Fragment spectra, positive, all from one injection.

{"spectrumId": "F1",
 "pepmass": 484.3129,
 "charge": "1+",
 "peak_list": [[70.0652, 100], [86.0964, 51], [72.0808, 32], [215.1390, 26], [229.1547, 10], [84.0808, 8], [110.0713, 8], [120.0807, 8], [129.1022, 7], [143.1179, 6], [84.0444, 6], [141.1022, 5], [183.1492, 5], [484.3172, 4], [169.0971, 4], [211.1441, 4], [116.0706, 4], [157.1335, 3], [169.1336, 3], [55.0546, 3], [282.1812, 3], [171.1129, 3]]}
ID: Composition C23H42N5O6+; not identified further. Confidence 0.92. Elutes at 2.3 min.

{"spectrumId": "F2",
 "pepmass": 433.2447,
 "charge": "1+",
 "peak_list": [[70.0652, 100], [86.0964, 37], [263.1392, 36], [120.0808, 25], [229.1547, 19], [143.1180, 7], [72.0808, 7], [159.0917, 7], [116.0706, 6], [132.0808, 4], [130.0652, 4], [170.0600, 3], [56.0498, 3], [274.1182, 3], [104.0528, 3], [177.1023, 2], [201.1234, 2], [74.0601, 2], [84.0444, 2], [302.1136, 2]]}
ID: Fragment formulas: 86.0964 C5H12N+, 70.0652 C4H8N+. C22H33N4O5+; most likely C22H32N4O5 as [M+H]+. No structure assigned. Likely class: Polypeptides. Confidence 0.99. Elutes at 2.4 min.
Candidates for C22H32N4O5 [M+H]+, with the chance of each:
CCC(C)C(NC(=O)CN)C(=O)N1CCCC1C(=O)NC(Cc1ccccc1)C(=O)O (in silico), p=0.08
CCC(C)C(N)C(=O)NCC(=O)N1CCCC1C(=O)NC(Cc1ccccc1)C(=O)O (in silico), p=0.03
not listed, p=0.89

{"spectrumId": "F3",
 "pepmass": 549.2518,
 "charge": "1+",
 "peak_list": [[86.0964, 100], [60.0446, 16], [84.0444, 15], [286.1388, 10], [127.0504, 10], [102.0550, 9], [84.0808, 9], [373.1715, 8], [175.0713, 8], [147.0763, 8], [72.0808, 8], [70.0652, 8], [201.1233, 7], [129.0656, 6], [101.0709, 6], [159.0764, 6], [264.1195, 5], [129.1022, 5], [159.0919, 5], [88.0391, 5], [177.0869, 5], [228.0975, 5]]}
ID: Fragments: 286.1388 C12H20N3O5+, 86.0964 C5H12N+, 84.0444 C4H6NO+, 60.0446 C2H6NO+. C21H37N6O11+; most likely C21H36N6O11 as [M+H]+. No structure assigned. Likely class: Polypeptides. Confidence 0.98. Elutes at 2.0 min.

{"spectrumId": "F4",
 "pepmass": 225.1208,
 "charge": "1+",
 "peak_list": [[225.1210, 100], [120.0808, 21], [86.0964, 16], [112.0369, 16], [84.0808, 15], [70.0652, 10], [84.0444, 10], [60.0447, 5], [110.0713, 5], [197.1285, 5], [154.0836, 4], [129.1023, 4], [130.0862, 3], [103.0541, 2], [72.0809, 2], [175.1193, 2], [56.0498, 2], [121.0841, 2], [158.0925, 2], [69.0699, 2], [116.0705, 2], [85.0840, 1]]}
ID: Fragment formulas: 120.0808 C8H10N+, 112.0369 C3H7NNaO2+, 86.0964 C5H12N+, 84.0808 C5H10N+. C9H18N2NaO3+; most likely C9H18N2O3 as [M+Na]+. No structure assigned. Confidence 0.91. Elutes at 0.6 min.

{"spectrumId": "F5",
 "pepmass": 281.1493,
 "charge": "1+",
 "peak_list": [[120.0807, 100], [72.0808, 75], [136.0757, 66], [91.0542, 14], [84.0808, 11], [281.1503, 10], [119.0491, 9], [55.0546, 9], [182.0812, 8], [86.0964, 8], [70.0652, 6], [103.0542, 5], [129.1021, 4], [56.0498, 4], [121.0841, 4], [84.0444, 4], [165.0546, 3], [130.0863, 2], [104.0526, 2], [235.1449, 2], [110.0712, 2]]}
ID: Main product ions: 136.0757 C8H10NO+, 120.0807 C8H10N+, 91.0542 C7H7+, 72.0808 C4H10N+. C14H21N2O4+; most likely C14H20N2O4 as [M+H]+. No structure assigned. Confidence 0.98. Elutes at 0.6 min.
Candidates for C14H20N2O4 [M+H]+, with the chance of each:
Val-Tyr, CC(C)C(N)C(=O)NC(Cc1ccc(O)cc1)C(=O)O, p=0.17
Tyrosyl-Valine, CC(C)C(NC(=O)C(N)Cc1ccc(O)cc1)C(=O)O, p=0.04
not listed, p=0.79

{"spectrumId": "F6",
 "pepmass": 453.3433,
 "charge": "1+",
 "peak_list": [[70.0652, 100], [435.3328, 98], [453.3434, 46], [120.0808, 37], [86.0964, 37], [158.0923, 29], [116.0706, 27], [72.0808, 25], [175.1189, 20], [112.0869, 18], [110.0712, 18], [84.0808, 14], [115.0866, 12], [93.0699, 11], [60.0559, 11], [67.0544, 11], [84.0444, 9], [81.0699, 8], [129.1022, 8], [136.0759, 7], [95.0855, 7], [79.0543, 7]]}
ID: Assigned ions: 435.3328 C24H43N4O3+, 158.0923 C6H12N3O2+, 120.0808 C8H10N+, 116.0706 C5H10NO2+, 86.0964 C5H12N+, 70.0652 C4H8N+. C24H45N4O4+; most likely C24H44N4O4 as [M+H]+. No structure assigned. Confidence 0.85. Elutes at 2.7 min.

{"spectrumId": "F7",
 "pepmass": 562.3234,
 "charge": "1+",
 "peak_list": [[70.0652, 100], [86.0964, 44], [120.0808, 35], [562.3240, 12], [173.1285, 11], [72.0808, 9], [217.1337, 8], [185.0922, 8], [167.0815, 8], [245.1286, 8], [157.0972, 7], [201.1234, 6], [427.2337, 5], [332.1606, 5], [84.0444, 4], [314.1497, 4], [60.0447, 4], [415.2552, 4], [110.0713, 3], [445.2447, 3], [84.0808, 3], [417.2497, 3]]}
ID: Assigned ions: 120.0808 C8H10N+, 86.0964 C5H12N+, 70.0652 C4H8N+. C28H44N5O7+; most likely C28H43N5O7 as [M+H]+. No structure assigned. Confidence 0.99. Elutes at 2.4 min.
Candidates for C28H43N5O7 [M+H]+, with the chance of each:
CCC(C)C(NC(=O)C(CO)NC(=O)C1CCCN1C(=O)C(N)Cc1ccccc1)C(=O)NC(C(=O)O)C(C)C (in silico), p=0.19
not listed, p=0.81

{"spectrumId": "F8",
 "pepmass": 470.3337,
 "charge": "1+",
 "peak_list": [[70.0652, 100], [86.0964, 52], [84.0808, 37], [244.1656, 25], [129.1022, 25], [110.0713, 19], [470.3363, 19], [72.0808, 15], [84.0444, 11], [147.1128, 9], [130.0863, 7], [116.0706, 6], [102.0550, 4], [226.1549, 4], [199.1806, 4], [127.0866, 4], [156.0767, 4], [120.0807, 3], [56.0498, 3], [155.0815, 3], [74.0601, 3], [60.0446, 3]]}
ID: Peaks explained: 86.0964 C5H12N+, 84.0808 C5H10N+, 70.0652 C4H8N+. Composition C23H44N5O5+; not identified further. Likely class: Polypeptides. Confidence 1.00. Elutes at 2.2 min.

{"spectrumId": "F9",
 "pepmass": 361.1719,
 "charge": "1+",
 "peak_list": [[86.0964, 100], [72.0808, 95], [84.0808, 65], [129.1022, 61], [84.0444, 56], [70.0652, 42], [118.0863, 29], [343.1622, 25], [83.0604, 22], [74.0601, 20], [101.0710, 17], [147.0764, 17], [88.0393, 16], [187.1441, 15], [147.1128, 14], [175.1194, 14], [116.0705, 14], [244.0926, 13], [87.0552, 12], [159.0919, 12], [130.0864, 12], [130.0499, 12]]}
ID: C14H25N4O7+; most likely C14H24N4O7 as [M+H]+. No structure assigned. Confidence 0.97. Elutes at 0.6 min.

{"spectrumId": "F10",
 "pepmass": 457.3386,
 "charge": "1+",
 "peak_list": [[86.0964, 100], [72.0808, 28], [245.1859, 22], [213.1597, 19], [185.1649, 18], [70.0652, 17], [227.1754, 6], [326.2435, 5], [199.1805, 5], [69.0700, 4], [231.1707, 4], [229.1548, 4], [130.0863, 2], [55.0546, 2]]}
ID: C23H45N4O5+; most likely C23H44N4O5 as [M+H]+. No structure assigned. Confidence 0.99. Elutes at 2.4 min.

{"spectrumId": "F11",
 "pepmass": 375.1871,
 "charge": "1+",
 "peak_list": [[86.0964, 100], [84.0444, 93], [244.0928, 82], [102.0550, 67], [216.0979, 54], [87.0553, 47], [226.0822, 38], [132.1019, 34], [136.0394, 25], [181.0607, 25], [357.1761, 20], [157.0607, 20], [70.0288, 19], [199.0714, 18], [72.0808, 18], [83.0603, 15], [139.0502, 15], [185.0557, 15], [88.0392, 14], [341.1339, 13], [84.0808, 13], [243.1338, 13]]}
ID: C15H27N4O7+; most likely C15H26N4O7 as [M+H]+. No structure assigned. Confidence 0.97. Elutes at 1.4 min.
Candidates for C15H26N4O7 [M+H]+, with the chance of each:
Asn-Glu-Ile, CCC(C)C(NC(=O)C(CCC(=O)O)NC(=O)C(N)CC(N)=O)C(=O)O, p=0.09
Asn-Glu-Leu, CC(C)CC(NC(=O)C(CCC(=O)O)NC(=O)C(N)CC(N)=O)C(=O)O, p=0.06
not listed, p=0.85

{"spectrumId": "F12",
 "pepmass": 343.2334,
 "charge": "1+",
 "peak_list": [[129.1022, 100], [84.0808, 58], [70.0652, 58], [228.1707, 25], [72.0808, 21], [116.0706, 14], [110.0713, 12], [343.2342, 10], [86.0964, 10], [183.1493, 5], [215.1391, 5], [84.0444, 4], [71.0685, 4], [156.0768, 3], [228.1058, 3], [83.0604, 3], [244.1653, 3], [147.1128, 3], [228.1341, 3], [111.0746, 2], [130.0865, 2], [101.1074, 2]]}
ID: C16H31N4O4+; most likely C16H30N4O4 as [M+H]+. No structure assigned. Confidence 0.95. Elutes at 0.5 min.
Candidates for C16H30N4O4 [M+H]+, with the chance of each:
Lys-Val-Pro, CC(C)C(NC(=O)C(N)CCCCN)C(=O)N1CCCC1C(=O)O, p=0.38
Val-Lys-Pro, CC(C)C(N)C(=O)NC(CCCCN)C(=O)N1CCCC1C(=O)O, p=0.03
not listed, p=0.59

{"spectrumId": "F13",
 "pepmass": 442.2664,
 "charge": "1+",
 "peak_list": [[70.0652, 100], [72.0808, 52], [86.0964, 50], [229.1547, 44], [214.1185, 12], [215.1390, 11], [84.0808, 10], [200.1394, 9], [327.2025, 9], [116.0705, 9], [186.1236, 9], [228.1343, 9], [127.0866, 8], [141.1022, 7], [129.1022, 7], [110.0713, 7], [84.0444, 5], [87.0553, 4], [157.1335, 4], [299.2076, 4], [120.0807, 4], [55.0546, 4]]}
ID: C20H36N5O6+; most likely C20H35N5O6 as [M+H]+. No structure assigned. Confidence 0.95. Elutes at 2.3 min.

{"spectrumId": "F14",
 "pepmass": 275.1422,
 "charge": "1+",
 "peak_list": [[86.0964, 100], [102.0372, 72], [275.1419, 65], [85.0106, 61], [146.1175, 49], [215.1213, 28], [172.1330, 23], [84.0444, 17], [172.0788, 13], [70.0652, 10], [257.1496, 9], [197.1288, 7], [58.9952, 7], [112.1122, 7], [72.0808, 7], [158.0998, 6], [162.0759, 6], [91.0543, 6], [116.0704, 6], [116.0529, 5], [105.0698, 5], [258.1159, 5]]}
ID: Fragment formulas: 102.0372 C4H8NS+, 86.0964 C5H12N+. C12H23N2O3S+; most likely C12H22N2O3S as [M+H]+. No structure assigned. Likely class: Carboxylic acids and derivatives. Confidence 0.71. Elutes at 2.5 min.

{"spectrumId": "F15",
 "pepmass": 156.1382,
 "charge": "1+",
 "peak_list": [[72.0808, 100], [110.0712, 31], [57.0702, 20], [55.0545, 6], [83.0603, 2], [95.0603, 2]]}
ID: Peaks explained: 72.0808 C4H10N+, 57.0702 C4H9+, 55.0545 C4H7+. Composition C9H18NO+; not identified further. Possibly formed in the source. Confidence 1.00. Elutes at 2.5 min.

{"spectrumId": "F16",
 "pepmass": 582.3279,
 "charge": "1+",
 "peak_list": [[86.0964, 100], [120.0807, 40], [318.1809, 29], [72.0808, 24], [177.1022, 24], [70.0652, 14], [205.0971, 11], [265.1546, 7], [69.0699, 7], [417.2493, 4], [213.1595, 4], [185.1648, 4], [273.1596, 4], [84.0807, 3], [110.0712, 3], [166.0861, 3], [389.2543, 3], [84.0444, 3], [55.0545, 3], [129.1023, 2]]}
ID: C31H44N5O6+; most likely C31H43N5O6 as [M+H]+. No structure assigned. Confidence 0.99. Elutes at 2.5 min.
Candidates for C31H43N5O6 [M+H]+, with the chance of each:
CCC(C)C(NC(=O)C(Cc1ccccc1)NC(=O)CN)C(=O)NC(C(=O)NC(Cc1ccccc1)C(=O)O)C(C)C (in silico), p=0.20
not listed, p=0.80

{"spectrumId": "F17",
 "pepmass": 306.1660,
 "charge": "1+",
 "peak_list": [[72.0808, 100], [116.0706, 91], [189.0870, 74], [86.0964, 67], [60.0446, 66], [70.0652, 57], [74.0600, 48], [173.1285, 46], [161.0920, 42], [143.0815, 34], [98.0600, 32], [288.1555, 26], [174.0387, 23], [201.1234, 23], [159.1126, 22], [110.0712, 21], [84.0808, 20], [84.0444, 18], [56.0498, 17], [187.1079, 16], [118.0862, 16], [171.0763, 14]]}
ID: C12H24N3O6+; most likely C12H23N3O6 as [M+H]+. No structure assigned. Confidence 0.94. Elutes at 0.5 min.

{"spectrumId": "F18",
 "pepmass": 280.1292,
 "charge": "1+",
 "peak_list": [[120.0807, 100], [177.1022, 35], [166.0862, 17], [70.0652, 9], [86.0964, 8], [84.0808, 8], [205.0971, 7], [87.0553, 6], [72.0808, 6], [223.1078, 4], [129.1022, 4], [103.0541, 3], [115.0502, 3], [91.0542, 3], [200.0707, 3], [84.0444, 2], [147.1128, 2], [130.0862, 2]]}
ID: C13H18N3O4+; most likely C13H17N3O4 as [M+H]+. No structure assigned. Confidence 0.98. Elutes at 1.3 min.
Candidates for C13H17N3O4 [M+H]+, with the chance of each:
Gly-Phe-Gly, NCC(=O)NC(Cc1ccccc1)C(=O)NCC(=O)O, p=0.16
Gly-Gly-Phe, NCC(=O)NCC(=O)NC(Cc1ccccc1)C(=O)O, p=0.07
Phe-Gly-Gly, NC(Cc1ccccc1)C(=O)NCC(=O)NCC(=O)O, p=0.06
not listed, p=0.71

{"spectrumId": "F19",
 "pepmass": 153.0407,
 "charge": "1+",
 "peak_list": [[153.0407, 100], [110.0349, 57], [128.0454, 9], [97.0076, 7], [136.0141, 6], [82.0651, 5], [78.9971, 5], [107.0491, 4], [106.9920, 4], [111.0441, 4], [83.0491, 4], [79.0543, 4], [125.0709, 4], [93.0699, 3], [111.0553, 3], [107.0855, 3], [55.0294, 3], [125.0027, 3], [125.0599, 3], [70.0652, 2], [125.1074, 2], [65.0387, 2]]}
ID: C5H5N4O2+; most likely C5H4N4O2 as [M+H]+. No structure assigned. Confidence 0.92. Elutes at 1.9 min.
Candidates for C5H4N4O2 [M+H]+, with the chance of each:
Oxypurinol, O=c1nc2[nH][nH]cc-2c(=O)[nH]1, p=0.14
3-hydroxy-7H-purin-6-one, O=c1ncn(O)c2nc[nH]c12, p=0.04
not listed, p=0.82

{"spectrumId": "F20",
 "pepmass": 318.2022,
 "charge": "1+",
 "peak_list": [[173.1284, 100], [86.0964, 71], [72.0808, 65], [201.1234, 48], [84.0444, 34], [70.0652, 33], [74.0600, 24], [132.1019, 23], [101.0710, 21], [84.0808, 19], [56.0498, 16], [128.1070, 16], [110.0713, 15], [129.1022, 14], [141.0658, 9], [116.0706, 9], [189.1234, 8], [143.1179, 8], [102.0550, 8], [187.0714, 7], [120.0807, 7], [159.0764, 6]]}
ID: C14H28N3O5+; most likely C14H27N3O5 as [M+H]+. No structure assigned. Confidence 0.98. Elutes at 2.0 min.
Candidates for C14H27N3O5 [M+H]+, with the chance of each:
Val-Thr-Val, CC(C)C(N)C(=O)NC(C(=O)NC(C(=O)O)C(C)C)C(C)O, p=0.26
not listed, p=0.74

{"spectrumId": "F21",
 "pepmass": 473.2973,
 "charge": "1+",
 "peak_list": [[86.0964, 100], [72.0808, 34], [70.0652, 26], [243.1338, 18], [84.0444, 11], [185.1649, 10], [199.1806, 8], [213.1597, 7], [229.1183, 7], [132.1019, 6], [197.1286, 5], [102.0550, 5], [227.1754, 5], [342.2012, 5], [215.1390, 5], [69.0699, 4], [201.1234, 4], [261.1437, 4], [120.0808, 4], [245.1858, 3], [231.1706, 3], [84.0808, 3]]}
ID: C22H41N4O7+; most likely C22H40N4O7 as [M+H]+. No structure assigned. Confidence 0.99. Elutes at 2.3 min.

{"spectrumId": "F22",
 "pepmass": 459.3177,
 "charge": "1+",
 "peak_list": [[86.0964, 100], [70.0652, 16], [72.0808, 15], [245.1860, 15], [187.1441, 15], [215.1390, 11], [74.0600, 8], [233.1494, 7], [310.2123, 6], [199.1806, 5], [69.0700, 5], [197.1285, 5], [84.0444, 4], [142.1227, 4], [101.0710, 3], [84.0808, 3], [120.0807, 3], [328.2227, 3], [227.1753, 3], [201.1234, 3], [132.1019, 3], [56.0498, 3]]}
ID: Fragments: 245.1860 C12H25N2O3+, 86.0964 C5H12N+, 72.0808 C4H10N+, 70.0652 C4H8N+. C22H43N4O6+; most likely C22H42N4O6 as [M+H]+. No structure assigned. Likely class: Polypeptides. Confidence 0.95. Elutes at 2.4 min.

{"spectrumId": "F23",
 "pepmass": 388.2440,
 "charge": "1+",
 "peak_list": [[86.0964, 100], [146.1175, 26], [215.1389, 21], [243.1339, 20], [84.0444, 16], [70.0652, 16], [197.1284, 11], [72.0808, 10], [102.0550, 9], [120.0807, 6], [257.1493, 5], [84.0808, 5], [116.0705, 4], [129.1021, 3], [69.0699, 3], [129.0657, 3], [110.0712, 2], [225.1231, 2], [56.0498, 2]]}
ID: C18H34N3O6+; most likely C18H33N3O6 as [M+H]+. No structure assigned. Likely class: Polypeptides. Confidence 1.00. Elutes at 2.4 min.

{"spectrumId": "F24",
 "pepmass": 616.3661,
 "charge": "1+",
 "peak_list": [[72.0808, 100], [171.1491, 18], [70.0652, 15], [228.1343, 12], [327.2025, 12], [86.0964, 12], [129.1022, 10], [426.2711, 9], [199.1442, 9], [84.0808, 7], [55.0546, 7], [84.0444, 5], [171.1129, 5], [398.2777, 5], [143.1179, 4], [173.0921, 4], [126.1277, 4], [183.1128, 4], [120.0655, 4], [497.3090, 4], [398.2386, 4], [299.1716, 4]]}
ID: C27H50N7O9+; most likely C27H49N7O9 as [M+H]+. No structure assigned. Confidence 0.97. Elutes at 2.2 min.
Candidates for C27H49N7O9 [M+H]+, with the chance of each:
CC(NC(=O)C(NC(=O)CNC(=O)C(C)NC(=O)C(NC(=O)C(N)C(C)C)C(C)C)C(C)C)C(=O)NC(C(=O)O)C(C)O (in silico), p=0.11
not listed, p=0.89

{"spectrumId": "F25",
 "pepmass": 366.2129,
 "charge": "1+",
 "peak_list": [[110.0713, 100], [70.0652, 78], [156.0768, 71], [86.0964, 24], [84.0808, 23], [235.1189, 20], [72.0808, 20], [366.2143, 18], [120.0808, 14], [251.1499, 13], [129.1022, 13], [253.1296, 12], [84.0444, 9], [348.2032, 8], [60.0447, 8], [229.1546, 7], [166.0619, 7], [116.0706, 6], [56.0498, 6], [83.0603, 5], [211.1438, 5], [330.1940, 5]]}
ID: Fragment formulas: 156.0768 C6H10N3O2+, 110.0713 C5H8N3+, 86.0964 C5H12N+, 70.0652 C4H8N+. C17H28N5O4+; most likely C17H27N5O4 as [M+H]+. No structure assigned. Confidence 0.96. Elutes at 0.7 min.
Candidates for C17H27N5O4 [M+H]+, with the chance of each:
CC(C)CC(N)C(=O)N1CCCC1C(=O)NC(Cc1cnc[nH]1)C(=O)O, p=0.49
CCC(C)C(N)C(=O)N1CCCC1C(=O)NC(Cc1cnc[nH]1)C(=O)O, p=0.06
not listed, p=0.45

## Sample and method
Sample origin: Mus musculus
Instrument: Q Exactive
Study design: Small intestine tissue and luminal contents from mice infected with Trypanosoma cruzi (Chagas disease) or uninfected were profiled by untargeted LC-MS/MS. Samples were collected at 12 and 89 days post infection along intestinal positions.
This injection: setting: duodenum; method: C8 reverse phase, positive mode, Q Exactive ddMS2; treatment: Trypanosoma cruzi infection; material: small intestine tissue; health: Chagas disease; time: 89 days post infection; distance from anus: 50 cm
Dataset: Mice GIMap Small-Intestine Positive
